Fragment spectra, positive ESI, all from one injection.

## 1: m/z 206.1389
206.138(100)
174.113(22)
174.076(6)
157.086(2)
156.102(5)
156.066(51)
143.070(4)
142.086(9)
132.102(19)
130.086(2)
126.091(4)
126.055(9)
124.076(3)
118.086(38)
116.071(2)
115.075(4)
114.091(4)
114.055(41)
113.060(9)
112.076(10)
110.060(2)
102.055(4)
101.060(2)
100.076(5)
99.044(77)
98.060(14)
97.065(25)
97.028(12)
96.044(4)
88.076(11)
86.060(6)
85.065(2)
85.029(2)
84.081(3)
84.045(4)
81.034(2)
The ion is C9H20NO4+. (p = 0.94). Retention 1.2 min.

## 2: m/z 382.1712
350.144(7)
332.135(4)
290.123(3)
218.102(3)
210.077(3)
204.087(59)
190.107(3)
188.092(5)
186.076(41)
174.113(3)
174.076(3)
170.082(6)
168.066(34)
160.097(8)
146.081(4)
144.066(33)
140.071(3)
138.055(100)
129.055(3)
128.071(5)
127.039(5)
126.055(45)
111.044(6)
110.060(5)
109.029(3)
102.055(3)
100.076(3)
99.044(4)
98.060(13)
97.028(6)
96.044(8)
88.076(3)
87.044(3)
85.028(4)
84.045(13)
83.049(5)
Assigned ions: 204.087 C8H14NO5+, 138.055 C7H8NO2+. C15H28NO10+; most likely C15H27NO10 as [M+H]+. No structure assigned. (p = 0.99). Retention 1.2 min.

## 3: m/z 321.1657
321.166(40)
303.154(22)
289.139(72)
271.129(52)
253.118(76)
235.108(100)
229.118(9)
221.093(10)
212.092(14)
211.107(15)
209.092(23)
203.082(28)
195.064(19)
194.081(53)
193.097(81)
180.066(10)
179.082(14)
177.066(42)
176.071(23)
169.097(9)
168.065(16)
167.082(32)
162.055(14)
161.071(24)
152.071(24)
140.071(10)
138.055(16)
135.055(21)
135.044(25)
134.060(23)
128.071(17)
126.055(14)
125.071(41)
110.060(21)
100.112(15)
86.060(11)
C13H25N2O7+; most likely C13H24N2O7 as [M+H]+. No structure assigned. (p = 0.91). Retention 1.3 min.

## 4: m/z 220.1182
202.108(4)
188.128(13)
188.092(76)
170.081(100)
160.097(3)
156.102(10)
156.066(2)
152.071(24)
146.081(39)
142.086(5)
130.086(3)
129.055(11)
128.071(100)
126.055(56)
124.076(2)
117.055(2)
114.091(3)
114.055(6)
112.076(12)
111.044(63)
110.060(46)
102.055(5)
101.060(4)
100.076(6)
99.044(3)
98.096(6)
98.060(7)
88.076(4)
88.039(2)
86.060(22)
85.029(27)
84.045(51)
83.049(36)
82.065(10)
C9H18NO5+; most likely C9H17NO5 as [M+H]+. No structure assigned. (p = 0.99). Retention 1.1 min.

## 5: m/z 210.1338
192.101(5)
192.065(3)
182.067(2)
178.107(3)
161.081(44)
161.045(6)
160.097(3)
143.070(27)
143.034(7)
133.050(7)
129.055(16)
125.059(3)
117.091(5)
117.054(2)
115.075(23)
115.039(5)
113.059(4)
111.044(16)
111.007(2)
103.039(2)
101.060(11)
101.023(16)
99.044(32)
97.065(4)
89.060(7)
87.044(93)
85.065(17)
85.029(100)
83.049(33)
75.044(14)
The ion is C8H20NO5+. (p = 1.00). Retention 1.2 min.

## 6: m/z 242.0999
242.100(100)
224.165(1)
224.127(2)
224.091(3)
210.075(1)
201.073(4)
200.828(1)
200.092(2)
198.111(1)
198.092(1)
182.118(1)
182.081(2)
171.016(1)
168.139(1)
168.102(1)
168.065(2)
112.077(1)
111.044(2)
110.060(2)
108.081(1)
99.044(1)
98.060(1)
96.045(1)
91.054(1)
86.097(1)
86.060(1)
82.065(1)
C9H17NNaO5+; most likely C9H17NO5 as [M+Na]+. No structure assigned. Class: Organooxygen compounds. Another ion of the same compound would help confirm this. (p = 0.93). Retention 1.3 min.

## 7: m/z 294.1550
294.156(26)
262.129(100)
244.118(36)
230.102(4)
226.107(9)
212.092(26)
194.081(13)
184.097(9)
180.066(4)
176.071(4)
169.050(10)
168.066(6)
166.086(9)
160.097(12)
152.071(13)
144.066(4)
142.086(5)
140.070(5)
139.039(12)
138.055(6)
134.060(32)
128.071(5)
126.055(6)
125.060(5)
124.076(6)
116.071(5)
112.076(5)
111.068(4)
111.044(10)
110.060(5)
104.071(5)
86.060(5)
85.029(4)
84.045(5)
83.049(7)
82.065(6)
C12H24NO7+; most likely C12H23NO7 as [M+H]+. No structure assigned. (p = 0.97). Retention 1.1 min.

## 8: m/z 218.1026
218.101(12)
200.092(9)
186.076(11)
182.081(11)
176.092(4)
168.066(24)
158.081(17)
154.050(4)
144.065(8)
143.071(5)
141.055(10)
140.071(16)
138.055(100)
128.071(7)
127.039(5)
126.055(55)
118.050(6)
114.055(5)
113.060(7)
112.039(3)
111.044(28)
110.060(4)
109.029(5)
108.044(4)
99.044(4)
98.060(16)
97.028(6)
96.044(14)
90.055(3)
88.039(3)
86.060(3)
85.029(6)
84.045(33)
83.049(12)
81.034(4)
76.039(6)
Assigned ions: 168.066 C8H10NO3+, 158.081 C7H12NO3+, 138.055 C7H8NO2+, 126.055 C6H8NO2+, 111.044 C6H7O2+, 84.045 C4H6NO+. The ion is C9H16NO5+. (p = 1.00). Retention 1.2 min.

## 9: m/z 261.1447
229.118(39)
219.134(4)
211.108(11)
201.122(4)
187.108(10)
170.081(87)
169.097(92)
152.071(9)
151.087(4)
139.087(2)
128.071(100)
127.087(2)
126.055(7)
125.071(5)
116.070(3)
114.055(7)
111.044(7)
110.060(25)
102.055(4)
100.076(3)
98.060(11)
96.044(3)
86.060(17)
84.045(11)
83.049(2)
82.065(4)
C11H21N2O5+; most likely C11H20N2O5 as [M+H]+. No structure assigned. (p = 0.98). Retention 1.2 min.

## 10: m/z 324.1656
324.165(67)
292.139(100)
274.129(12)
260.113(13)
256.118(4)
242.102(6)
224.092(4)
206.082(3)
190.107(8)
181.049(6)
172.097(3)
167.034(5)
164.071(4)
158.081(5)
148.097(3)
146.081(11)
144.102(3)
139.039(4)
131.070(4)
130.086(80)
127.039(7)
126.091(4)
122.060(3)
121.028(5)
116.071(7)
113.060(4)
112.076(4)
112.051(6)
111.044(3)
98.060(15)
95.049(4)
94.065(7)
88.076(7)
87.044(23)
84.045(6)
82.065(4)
C13H26NO8+; most likely C13H25NO8 as [M+H]+. No structure assigned. (p = 0.99). Retention 1.2 min.

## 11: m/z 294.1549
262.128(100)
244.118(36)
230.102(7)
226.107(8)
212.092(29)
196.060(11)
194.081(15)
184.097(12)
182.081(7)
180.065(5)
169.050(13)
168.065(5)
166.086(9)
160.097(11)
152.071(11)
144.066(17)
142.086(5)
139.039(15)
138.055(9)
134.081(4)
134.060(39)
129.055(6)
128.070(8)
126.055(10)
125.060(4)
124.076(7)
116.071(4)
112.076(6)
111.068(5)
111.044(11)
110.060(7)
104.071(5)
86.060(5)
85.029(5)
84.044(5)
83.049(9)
The ion is C12H24NO7+. (p = 1.00). Retention 1.2 min.

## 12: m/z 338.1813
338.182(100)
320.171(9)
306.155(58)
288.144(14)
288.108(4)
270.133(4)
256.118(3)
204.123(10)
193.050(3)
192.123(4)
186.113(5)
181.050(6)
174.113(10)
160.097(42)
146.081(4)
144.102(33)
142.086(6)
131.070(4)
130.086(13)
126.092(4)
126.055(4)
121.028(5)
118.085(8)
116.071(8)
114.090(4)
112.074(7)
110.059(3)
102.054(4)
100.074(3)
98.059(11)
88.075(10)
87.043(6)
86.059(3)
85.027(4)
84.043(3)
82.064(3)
Fragments: 306.155 C13H24NO7+, 288.144 C13H22NO6+, 160.097 C7H14NO3+, 144.102 C7H14NO2+. The ion is C14H28NO8+. (p = 1.00). Retention 1.2 min.

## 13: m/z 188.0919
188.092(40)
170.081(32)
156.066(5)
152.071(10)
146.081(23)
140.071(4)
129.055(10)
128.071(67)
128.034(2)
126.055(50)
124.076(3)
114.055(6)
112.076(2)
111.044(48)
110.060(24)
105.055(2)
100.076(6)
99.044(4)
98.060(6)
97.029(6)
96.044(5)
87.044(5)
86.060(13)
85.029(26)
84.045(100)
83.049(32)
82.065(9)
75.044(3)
The ion is C8H14NO4+. Possibly formed in the source. (p = 1.00). Retention 1.2 min.

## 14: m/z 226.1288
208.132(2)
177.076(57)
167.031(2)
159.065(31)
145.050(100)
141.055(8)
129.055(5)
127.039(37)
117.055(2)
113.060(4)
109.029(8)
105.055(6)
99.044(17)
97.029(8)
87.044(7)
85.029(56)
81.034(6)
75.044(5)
C8H20NO6+; most likely C8H16O6 as [M+NH4]+. No structure assigned. Class: Organooxygen compounds. (p = 1.00). Retention 1.2 min.

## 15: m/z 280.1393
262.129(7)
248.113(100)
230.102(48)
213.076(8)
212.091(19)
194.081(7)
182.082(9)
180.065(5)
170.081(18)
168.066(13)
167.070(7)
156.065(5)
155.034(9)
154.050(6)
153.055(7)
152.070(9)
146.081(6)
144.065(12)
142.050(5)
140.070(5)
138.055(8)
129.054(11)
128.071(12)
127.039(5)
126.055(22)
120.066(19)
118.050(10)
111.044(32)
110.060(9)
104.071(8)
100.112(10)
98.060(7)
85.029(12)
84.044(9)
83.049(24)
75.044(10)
Fragments: 248.113 C10H18NO6+, 230.102 C10H16NO5+. C11H22NO7+; most likely C11H21NO7 as [M+H]+. No structure assigned. (p = 0.93). Retention 1.2 min.

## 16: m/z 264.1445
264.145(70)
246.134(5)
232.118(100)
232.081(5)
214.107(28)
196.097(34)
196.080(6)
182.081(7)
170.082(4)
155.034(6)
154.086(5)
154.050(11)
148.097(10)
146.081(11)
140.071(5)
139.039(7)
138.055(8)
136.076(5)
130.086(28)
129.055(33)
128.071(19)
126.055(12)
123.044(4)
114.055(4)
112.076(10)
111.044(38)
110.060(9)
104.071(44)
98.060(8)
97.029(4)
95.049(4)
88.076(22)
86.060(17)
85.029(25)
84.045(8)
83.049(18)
Peaks explained: 232.118 C10H18NO5+, 104.071 C4H10NO2+. The ion is C11H22NO6+. (p = 0.91). Retention 1.2 min.

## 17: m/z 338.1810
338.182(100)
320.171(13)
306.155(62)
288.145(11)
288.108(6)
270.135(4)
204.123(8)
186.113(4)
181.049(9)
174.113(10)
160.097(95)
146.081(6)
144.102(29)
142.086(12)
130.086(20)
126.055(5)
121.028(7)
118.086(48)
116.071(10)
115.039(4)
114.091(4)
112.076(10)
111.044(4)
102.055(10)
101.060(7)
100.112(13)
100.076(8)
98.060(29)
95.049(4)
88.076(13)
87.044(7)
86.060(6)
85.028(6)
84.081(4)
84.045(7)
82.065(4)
The ion is C14H28NO8+. Class: Organooxygen compounds. (p = 1.00). Retention 1.3 min.

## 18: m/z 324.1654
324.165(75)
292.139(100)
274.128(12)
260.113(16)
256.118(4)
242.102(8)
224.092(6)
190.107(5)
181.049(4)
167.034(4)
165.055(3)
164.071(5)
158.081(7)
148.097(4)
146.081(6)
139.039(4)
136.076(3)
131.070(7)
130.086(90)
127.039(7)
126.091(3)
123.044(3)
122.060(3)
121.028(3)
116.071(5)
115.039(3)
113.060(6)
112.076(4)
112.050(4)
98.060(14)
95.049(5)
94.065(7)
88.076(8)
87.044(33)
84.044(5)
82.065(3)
The ion is C13H26NO8+. (p = 1.00). Retention 1.3 min.

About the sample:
Source given for the study: environmental samples
Mass spectrometer: Q Exactive
Study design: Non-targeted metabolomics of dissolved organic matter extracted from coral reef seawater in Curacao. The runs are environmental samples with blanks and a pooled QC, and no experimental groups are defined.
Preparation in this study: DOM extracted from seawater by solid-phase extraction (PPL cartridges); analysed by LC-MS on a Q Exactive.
Sample metadata: extract: solid-phase extraction (PPL); method: Q Exactive LC-MS; material: coral reef seawater dissolved organic matter; setting: coral reef
Study: DOM - Curacao Coral Reef
Tags: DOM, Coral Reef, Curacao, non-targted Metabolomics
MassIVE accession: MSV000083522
